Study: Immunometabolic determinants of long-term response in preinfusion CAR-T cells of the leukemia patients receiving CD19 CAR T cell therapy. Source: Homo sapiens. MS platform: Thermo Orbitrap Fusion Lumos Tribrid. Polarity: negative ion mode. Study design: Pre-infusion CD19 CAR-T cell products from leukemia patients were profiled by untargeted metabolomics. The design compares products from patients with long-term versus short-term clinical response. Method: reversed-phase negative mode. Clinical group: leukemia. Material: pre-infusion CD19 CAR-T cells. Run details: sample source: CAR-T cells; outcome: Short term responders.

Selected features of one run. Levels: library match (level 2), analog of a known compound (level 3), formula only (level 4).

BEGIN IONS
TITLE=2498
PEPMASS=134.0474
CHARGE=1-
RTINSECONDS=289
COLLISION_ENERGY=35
65.0141 3 C3HN2-
68.0251 1
92.0250 9 C4H2N3-
107.0359 34 C4H3N4-
134.0466 100 C5H4N5- (precursor)
END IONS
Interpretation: Best structure, with high confidence: Adenine, Nc1nc[nH]c2ncnc1-2 (C5H5N5, [M-H]-).
Structure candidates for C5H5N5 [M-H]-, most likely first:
Adenine, Nc1nc[nH]c2ncnc1-2: 0.95
not listed: 0.05

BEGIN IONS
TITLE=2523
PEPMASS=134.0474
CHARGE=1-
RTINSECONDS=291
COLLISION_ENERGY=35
65.0141 3 C3HN2-
68.0251 1
92.0250 10 C4H2N3-
107.0358 35 C4H3N4-
134.0466 100 C5H4N5- (precursor)
END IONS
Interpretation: Best structure, with high confidence: Adenine, Nc1nc[nH]c2ncnc1-2 (C5H5N5, [M-H]-).
Structure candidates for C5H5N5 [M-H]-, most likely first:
Adenine, Nc1nc[nH]c2ncnc1-2: 0.95
not listed: 0.05

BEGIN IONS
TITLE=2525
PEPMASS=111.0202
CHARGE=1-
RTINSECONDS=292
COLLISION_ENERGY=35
59.9631 5
65.9982 8 C3NO-
67.0186 9
67.0298 6 C3H3N2-
68.0140 10 C3H2NO-
72.9040 6
111.0196 100 C4H3N2O2- (precursor)
END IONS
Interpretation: C4H3N2O2-; most likely C4H4N2O2 as [M-H]-. No structure assigned.
Structure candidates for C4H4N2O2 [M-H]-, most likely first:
Uracil, O=c1cc[nH]c(=O)[nH]1: 0.22
O=C1C=CC(=NO)N1: 0.12
4-iminooxazin-3-one, N=c1cco[nH]c1=O: 0.07
4-hydroxy-1H-pyrimidin-6-one, O=c1cc(O)nc[nH]1: 0.06
3-iminopyrrolidine-2,5-dione, N=C1CC(=O)NC1=O: 0.04
not listed: 0.49

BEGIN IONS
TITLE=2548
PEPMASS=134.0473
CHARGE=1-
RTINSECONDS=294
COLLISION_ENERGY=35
65.0141 3 C3HN2-
68.0250 1
92.0250 11 C4H2N3-
107.0358 34 C4H3N4-
134.0466 100 C5H4N5- (precursor)
END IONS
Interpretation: Best structure, with high confidence: Adenine, Nc1nc[nH]c2ncnc1-2 (C5H5N5, [M-H]-).
Structure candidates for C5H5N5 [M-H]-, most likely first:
Adenine, Nc1nc[nH]c2ncnc1-2: 0.95
not listed: 0.05

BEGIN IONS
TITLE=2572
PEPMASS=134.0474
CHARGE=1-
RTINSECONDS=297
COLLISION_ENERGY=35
65.0142 3 C3HN2-
68.0252 1
92.0251 10 C4H2N3-
107.0360 38 C4H3N4-
134.0468 100 C5H4N5- (precursor)
END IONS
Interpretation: Best structure, with high confidence: Adenine, Nc1nc[nH]c2ncnc1-2 (C5H5N5, [M-H]-).
Structure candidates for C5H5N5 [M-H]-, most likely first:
Adenine, Nc1nc[nH]c2ncnc1-2: 0.95
not listed: 0.05

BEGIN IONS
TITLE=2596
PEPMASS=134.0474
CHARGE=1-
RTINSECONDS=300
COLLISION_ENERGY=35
65.0141 3 C3HN2-
68.0250 1
92.0250 10 C4H2N3-
107.0359 34 C4H3N4-
134.0467 100 C5H4N5- (precursor)
END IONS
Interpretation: Best structure, with high confidence: Adenine, Nc1nc[nH]c2ncnc1-2 (C5H5N5, [M-H]-).
Structure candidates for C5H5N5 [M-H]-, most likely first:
Adenine, Nc1nc[nH]c2ncnc1-2: 0.95
not listed: 0.05

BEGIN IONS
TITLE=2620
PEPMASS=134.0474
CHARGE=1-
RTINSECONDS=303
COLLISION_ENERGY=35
65.0141 3 C3HN2-
68.0250 1
92.0250 10 C4H2N3-
107.0359 36 C4H3N4-
134.0466 100 C5H4N5- (precursor)
END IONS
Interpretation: Best structure, with high confidence: Adenine, Nc1nc[nH]c2ncnc1-2 (C5H5N5, [M-H]-).
Structure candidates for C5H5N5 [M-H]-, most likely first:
Adenine, Nc1nc[nH]c2ncnc1-2: 0.95
not listed: 0.05

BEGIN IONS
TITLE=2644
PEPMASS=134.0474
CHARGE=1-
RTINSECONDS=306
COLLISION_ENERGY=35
65.0141 3 C3HN2-
68.0250 1
92.0250 10 C4H2N3-
107.0359 36 C4H3N4-
134.0466 100 C5H4N5- (precursor)
END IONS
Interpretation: [M-H]-, C5H5N5, Nc1ncnc2[nH]cnc12, Adenine [level 2]. Compound class: Organoheterocyclic compounds > Imidazopyrimidines.

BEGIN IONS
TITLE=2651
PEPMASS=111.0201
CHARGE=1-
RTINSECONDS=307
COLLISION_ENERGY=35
55.0185 6 C3H3O-
65.9982 9 C3NO-
67.0184 6
68.0138 11 C3H2NO-
68.0249 6
88.9764 5
94.0979 5
111.0195 100 C4H3N2O2- (precursor)
END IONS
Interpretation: C4H3N2O2-; most likely C4H4N2O2 as [M-H]-. No structure assigned.
Structure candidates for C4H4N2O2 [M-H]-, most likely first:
4-hydroxy-1H-pyrimidin-6-one, O=c1cc(O)nc[nH]1: 0.28
6-hydroxy-4H-pyridazin-3-one, O=C1CC=C(O)N=N1: 0.08
Cellocidin, NC(=O)C#CC(N)=O: 0.06
not listed: 0.58

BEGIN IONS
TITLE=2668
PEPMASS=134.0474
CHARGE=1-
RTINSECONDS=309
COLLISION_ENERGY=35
65.0142 3 C3HN2-
68.0251 1
92.0250 10 C4H2N3-
107.0359 36 C4H3N4-
134.0467 100 C5H4N5- (precursor)
END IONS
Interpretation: Best structure, with high confidence: Adenine, Nc1nc[nH]c2ncnc1-2 (C5H5N5, [M-H]-).
Structure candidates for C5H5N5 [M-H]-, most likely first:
Adenine, Nc1nc[nH]c2ncnc1-2: 0.95
not listed: 0.05

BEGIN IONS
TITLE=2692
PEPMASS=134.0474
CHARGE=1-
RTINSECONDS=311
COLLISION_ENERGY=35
65.0142 3 C3HN2-
68.0251 1
92.0251 10 C4H2N3-
107.0359 35 C4H3N4-
134.0467 100 C5H4N5- (precursor)
END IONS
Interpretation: Best structure, with high confidence: Adenine, Nc1nc[nH]c2ncnc1-2 (C5H5N5, [M-H]-).
Structure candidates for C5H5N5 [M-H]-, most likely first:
Adenine, Nc1nc[nH]c2ncnc1-2: 0.95
not listed: 0.05

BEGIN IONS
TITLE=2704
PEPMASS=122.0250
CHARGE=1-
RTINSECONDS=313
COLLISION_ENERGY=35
54.8948 4
61.9880 7
66.0346 25 C4H4N-
74.0209 3
77.0853 4
78.0579 3
94.0295 100 C5H4NO-
122.0244 76 C6H4NO2- (precursor)
END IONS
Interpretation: C6H4NO2-; most likely C6H5NO2 as [M-H]-. No structure assigned.
Structure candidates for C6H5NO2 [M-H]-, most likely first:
1H-pyrrole-2,5-dicarbaldehyde, O=Cc1ccc(C=O)[nH]1: 0.11
1H-pyrrole-2,4-dicarbaldehyde, O=Cc1c[nH]c(C=O)c1: 0.11
1H-pyrrole-2,3-dicarbaldehyde, O=Cc1cc[nH]c1C=O: 0.04
not listed: 0.74

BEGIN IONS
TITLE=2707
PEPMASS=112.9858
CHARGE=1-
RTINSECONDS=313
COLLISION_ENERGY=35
68.9954 100 CF3-
69.0342 2
112.9851 3 C2F3O2- (precursor)
END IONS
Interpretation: C2F3O2-; most likely C2HF3O2 as [M-H]-. No structure assigned. Class: Carboxylic acids and derivatives.
Structure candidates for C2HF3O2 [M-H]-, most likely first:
Trifluoroacetic acid, O=C(O)C(F)(F)F: 0.50
not listed: 0.50

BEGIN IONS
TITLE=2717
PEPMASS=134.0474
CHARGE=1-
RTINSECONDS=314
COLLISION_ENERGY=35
65.0142 3 C3HN2-
68.0250 1
92.0251 11 C4H2N3-
107.0360 35 C4H3N4-
134.0468 100 C5H4N5- (precursor)
END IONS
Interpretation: Level 2: Adenine | C5H5N5 | [M-H]- | Nc1ncnc2[nH]cnc12. Class: Organoheterocyclic compounds / Imidazopyrimidines.

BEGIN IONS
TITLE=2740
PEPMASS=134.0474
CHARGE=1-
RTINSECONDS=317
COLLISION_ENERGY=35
65.0142 2 C3HN2-
68.0251 1
92.0251 10 C4H2N3-
107.0360 33 C4H3N4-
134.0468 100 C5H4N5- (precursor)
END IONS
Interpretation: [M-H]-, C5H5N5, Nc1ncnc2[nH]cnc12, Adenine [level 2]. Compound class: Organoheterocyclic compounds / Imidazopyrimidines.

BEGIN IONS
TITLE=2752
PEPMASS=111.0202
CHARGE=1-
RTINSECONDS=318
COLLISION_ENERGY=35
50.0033 11 C3N-
55.0186 6 C3H3O-
64.0553 6
65.9983 7 C3NO-
67.0298 7 C3H3N2-
68.0140 8 C3H2NO-
75.9396 5
111.0195 100 C4H3N2O2- (precursor)
END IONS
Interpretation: C4H3N2O2-; most likely C4H4N2O2 as [M-H]-. No structure assigned.

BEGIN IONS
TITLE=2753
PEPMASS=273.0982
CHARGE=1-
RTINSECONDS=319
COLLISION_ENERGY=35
57.0342 24 C3H5O-
59.0024 9
87.0084 58 C3H3O3-
99.0448 46 C5H7O2-
102.1328 9
129.0553 100 C6H9O3-
138.8439 10
192.8422 10
273.0969 12 C12H17O7- (precursor)
END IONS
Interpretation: Best ion formula, uncertain: C12H17O7-.

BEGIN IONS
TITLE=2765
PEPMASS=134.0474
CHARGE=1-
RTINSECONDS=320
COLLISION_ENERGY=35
65.0141 3 C3HN2-
68.0251 1
92.0250 11 C4H2N3-
107.0359 35 C4H3N4-
134.0466 100 C5H4N5- (precursor)
END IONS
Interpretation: Level 2: Adenine | C5H5N5 | [M-H]- | Nc1ncnc2[nH]cnc12. Belongs to Organoheterocyclic compounds / Imidazopyrimidines.
